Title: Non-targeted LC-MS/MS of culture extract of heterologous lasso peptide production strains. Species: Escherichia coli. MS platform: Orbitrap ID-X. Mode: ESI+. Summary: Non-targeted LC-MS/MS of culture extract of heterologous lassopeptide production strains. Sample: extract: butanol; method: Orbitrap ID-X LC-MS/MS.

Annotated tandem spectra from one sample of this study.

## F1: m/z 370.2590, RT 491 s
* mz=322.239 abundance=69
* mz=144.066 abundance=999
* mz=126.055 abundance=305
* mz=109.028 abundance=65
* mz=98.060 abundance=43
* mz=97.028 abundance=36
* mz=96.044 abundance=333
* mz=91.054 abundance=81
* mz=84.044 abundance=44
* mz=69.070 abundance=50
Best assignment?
Composition C20H36NO5+; not identified further.
Peaks: 144.066 C6H10NO3+; 126.055 C6H8NO2+; 109.028 C6H5O2+; 98.060 C5H8NO+; 96.044 C5H6NO+; 91.054 C7H7+; 84.044 C4H6NO+; 69.070 C5H9+

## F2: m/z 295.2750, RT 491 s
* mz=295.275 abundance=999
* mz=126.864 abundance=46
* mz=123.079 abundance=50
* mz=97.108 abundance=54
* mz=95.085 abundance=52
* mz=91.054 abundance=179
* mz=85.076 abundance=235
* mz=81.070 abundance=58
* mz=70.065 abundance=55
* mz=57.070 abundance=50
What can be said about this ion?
Composition C18H35N2O+; not identified further.
Peaks: 295.275 C18H35N2O+ precursor; 123.079 C8H11O+; 95.085 C7H11+; 91.054 C7H7+; 85.076 C4H9N2+; 81.070 C6H9+; 70.065 C4H8N+; 57.070 C4H9+
Structure candidates, most likely first: CCCCCCCCCCCCCC(=O)NCCCC(N)=O as [M+H-H2O]+ (in silico) (0.08); C=CCCCCCCCCCC1NC=C[N+]1(CC)CCO as [M]+ (0.06); 1-(3-methyl-2H-imidazol-1-yl)tetradecan-1-one, CCCCCCCCCCCCCC(=O)N1C=CN(C)C1 as [M+H]+ (0.04); not listed (0.82)

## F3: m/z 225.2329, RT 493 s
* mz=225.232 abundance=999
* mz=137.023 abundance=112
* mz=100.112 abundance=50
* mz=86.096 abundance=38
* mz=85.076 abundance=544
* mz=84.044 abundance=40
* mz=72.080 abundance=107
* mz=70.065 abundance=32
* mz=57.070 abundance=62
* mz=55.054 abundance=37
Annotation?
Composition C14H29N2+; not identified further.
Peaks: 225.232 C14H29N2+ precursor; 100.112 C6H14N+; 86.096 C5H12N+; 85.076 C4H9N2+; 72.080 C4H10N+; 70.065 C4H8N+; 57.070 C4H9+; 55.054 C4H7+
Structure candidates for C14H29N2 [M]+, most likely first: 1-decyl-3-methyl-4,5-dihydroimidazol-3-ium, CCCCCCCCCCN1C=[N+](C)CC1 (0.09); CCCCCCCCCC[N+]1(C)C=NCC1 (in silico) (0.04); cyanomethyl-decyl-dimethylazanium, CCCCCCCCCC[N+](C)(C)CC#N (0.03); not listed (0.84)

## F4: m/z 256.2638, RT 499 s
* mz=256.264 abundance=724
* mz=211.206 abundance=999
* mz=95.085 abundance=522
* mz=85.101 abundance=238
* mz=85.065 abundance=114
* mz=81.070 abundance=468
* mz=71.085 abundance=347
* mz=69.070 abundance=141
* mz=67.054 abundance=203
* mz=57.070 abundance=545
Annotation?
Composition C16H34NO+; not identified further.
Peaks: 256.264 C16H34NO+ precursor; 211.206 C14H27O+ (loss of C2H7N); 95.085 C7H11+; 85.101 C6H13+; 85.065 C5H9O+; 81.070 C6H9+; 71.085 C5H11+; 69.070 C5H9+; 67.054 C5H7+; 57.070 C4H9+

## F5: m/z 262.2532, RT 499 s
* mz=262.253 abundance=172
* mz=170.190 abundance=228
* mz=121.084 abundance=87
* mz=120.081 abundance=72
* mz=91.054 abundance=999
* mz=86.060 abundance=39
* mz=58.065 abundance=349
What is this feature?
Composition C18H32N+; not identified further. Likely class: Benzene and substituted derivatives.
Peaks: 262.253 C18H32N+ precursor; 170.190 C11H24N+ (loss of C7H8); 120.081 C8H10N+; 91.054 C7H7+; 58.065 C3H8N+

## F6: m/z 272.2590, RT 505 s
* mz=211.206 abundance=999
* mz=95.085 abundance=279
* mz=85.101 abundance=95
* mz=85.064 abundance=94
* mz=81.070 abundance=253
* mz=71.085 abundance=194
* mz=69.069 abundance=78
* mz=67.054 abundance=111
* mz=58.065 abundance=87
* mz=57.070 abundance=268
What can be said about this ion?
Composition C16H34NO2+; not identified further.
Peaks: 211.206 C14H27O+ (loss of C2H7NO); 95.085 C7H11+; 85.101 C6H13+; 85.064 C5H9O+; 81.070 C6H9+; 71.085 C5H11+; 69.069 C5H9+; 67.054 C5H7+; 58.065 C3H8N+; 57.070 C4H9+

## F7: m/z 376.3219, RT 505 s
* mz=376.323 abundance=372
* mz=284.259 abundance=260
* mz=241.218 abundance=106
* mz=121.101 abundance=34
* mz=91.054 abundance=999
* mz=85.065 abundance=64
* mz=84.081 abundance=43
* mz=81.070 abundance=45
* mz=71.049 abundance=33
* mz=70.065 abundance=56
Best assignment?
Likely formula C24H42NO2 ([M]+, ion C24H42NO2+).
Peaks: 376.323 C24H42NO2+ precursor; 91.054 C7H7+; 85.065 C5H9O+; 84.081 C5H10N+; 81.070 C6H9+; 70.065 C4H8N+
Structure candidates for C24H42NO2 [M]+, most likely first: C[N+](C)(CCCCCCCCCCCCCCC(=O)O)Cc1ccccc1 (in silico) (0.16); not listed (0.84)

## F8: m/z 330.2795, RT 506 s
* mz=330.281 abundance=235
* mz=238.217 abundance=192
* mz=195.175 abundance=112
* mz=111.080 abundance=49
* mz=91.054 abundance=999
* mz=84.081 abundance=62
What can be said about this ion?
Composition C22H36NO+; not identified further.
Peaks: 330.281 C22H36NO+ precursor; 195.175 C13H23O+; 111.080 C7H11O+; 91.054 C7H7+; 84.081 C5H10N+

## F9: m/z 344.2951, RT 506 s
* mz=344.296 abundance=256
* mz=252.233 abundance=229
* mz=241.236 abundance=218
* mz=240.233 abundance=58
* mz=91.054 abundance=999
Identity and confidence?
Composition C23H38NO+; not identified further.
Peaks: 344.296 C23H38NO+ precursor; 91.054 C7H7+

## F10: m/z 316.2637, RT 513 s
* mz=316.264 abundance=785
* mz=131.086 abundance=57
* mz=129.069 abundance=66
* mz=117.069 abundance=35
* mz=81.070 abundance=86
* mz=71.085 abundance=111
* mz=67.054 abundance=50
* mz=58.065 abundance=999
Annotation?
Composition C21H34NO+; not identified further.
Peaks: 316.264 C21H34NO+ precursor; 131.086 C10H11+; 129.069 C10H9+; 81.070 C6H9+; 71.085 C5H11+; 67.054 C5H7+; 58.065 C3H8N+

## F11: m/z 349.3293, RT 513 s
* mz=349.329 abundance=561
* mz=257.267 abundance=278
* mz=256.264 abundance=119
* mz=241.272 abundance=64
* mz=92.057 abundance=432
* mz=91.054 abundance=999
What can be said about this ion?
Not annotated.

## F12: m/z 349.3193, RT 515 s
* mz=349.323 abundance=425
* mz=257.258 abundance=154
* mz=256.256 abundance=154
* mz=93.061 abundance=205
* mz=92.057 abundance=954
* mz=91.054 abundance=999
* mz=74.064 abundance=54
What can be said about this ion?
Unknown.

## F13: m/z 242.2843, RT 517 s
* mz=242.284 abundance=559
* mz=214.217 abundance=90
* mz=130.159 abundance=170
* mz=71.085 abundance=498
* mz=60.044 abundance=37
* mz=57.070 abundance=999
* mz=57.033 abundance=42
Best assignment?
Composition C16H36N+; not identified further. Likely class: Organonitrogen compounds.
Peaks: 242.284 C16H36N+ precursor; 130.159 C8H20N+; 71.085 C5H11+; 57.070 C4H9+

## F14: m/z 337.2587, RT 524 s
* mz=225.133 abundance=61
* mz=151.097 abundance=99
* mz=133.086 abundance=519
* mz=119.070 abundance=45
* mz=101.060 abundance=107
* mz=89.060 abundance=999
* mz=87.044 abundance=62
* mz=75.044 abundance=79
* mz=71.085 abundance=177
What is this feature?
Likely formula C17H36O6 ([M+H]+, ion C17H37O6+). Likely class: Glycerolipids.
Peaks: 225.133 C9H21O6+; 151.097 C6H15O4+; 133.086 C6H13O3+; 119.070 C5H11O3+; 101.060 C5H9O2+; 89.060 C4H9O2+; 87.044 C4H7O2+; 75.044 C3H7O2+; 71.085 C5H11+
Structure candidates for C17H36O6 [M+H]+, most likely first: CCCCC(CC)COCC(O)COCCOCCOCCO (in silico) (0.12); CCCCCCCCOCC(O)COCCOCCOCCO (in silico) (0.06); not listed (0.82)

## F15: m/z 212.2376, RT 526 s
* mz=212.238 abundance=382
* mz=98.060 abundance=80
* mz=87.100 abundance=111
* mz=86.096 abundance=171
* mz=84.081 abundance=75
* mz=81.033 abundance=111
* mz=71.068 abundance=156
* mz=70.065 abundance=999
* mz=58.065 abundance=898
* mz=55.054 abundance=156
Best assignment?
Composition C14H30N+; not identified further.
Peaks: 212.238 C14H30N+ precursor; 86.096 C5H12N+; 84.081 C5H10N+; 70.065 C4H8N+; 58.065 C3H8N+; 55.054 C4H7+

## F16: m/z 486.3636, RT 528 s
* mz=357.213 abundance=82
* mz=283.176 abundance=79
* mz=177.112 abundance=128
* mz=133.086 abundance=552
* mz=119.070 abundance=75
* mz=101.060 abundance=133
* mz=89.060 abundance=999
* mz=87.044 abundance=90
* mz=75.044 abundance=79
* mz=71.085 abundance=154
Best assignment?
Likely formula C23H48O9 ([M+NH4]+, ion C23H52NO9+). Likely class: Glycerolipids.
Peaks: 177.112 C8H17O4+; 133.086 C6H13O3+; 119.070 C5H11O3+; 101.060 C5H9O2+; 89.060 C4H9O2+; 87.044 C4H7O2+; 75.044 C3H7O2+; 71.085 C5H11+
Structure candidates for C23H48O9 [M+NH4]+, most likely first: CCCCC(CC)COCC(O)COCCOCCOCCOCCOCCOCCO (in silico) (0.16); CCCCCCCCOCC(O)COCCOCCOCCOCCOCCOCCO (in silico) (0.04); not listed (0.80)

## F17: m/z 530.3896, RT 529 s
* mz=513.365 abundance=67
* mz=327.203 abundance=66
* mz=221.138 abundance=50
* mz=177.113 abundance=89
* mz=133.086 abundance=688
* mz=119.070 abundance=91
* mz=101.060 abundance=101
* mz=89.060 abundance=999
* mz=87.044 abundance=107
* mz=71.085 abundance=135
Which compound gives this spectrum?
Likely formula C25H52O10 ([M+NH4]+, ion C25H56NO10+). Likely class: Glycerolipids.
Peaks: 221.138 C10H21O5+; 177.113 C8H17O4+; 133.086 C6H13O3+; 119.070 C5H11O3+; 101.060 C5H9O2+; 89.060 C4H9O2+; 87.044 C4H7O2+; 71.085 C5H11+
Structure candidates for C25H52O10 [M+NH4]+, most likely first: CCCCCCCCOCC(O)COCCOCCOCCOCCOCCOCCOCCO (in silico) (0.06); CCCCC(CC)COCC(O)COCCOCCOCCOCCOCCOCCOCCO (in silico) (0.04); not listed (0.90)

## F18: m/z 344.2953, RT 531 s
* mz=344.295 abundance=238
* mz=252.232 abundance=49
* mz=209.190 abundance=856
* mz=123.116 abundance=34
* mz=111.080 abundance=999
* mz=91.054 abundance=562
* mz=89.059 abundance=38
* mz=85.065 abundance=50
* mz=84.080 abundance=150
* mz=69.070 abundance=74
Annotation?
Likely formula C23H38NO ([M]+, ion C23H38NO+). Likely class: Benzene and substituted derivatives.
Peaks: 344.295 C23H38NO+ precursor; 252.232 C16H30NO+ (loss of C7H8); 209.190 C14H25O+; 111.080 C7H11O+; 91.054 C7H7+; 85.065 C5H9O+; 84.080 C5H10N+; 69.070 C5H9+

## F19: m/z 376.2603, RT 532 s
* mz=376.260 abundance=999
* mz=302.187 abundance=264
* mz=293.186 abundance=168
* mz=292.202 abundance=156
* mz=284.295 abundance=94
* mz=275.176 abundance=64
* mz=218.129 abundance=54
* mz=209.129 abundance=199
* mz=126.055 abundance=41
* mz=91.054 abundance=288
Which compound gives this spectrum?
Composition C21H34N3O3+; not identified further.
Peaks: 376.260 C21H34N3O3+ precursor; 302.187 C17H24N3O2+ (loss of C4H10O); 293.186 C16H25N2O3+ (loss of C5H9N); 292.202 C16H26N3O2+ (loss of C5H8O); 275.176 C16H23N2O2+; 209.129 C11H17N2O2+; 126.055 C6H8NO2+; 91.054 C7H7+

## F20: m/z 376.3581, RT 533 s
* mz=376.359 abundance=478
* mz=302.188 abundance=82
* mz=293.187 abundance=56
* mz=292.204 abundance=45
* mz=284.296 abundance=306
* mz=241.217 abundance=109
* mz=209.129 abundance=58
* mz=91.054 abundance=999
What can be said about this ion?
Composition C25H46NO+; not identified further. Likely class: Benzene and substituted derivatives.
Peaks: 376.359 C25H46NO+ precursor; 91.054 C7H7+
Structure candidates for C25H46NO [M]+, most likely first: benzyl-(2-hydroxyhexadecyl)-dimethylazanium, CCCCCCCCCCCCCCC(O)C[N+](C)(C)Cc1ccccc1 (0.12); C[N+](C)(CCCCCCCCCCCCCCCCO)Cc1ccccc1 (in silico) (0.09); not listed (0.79)
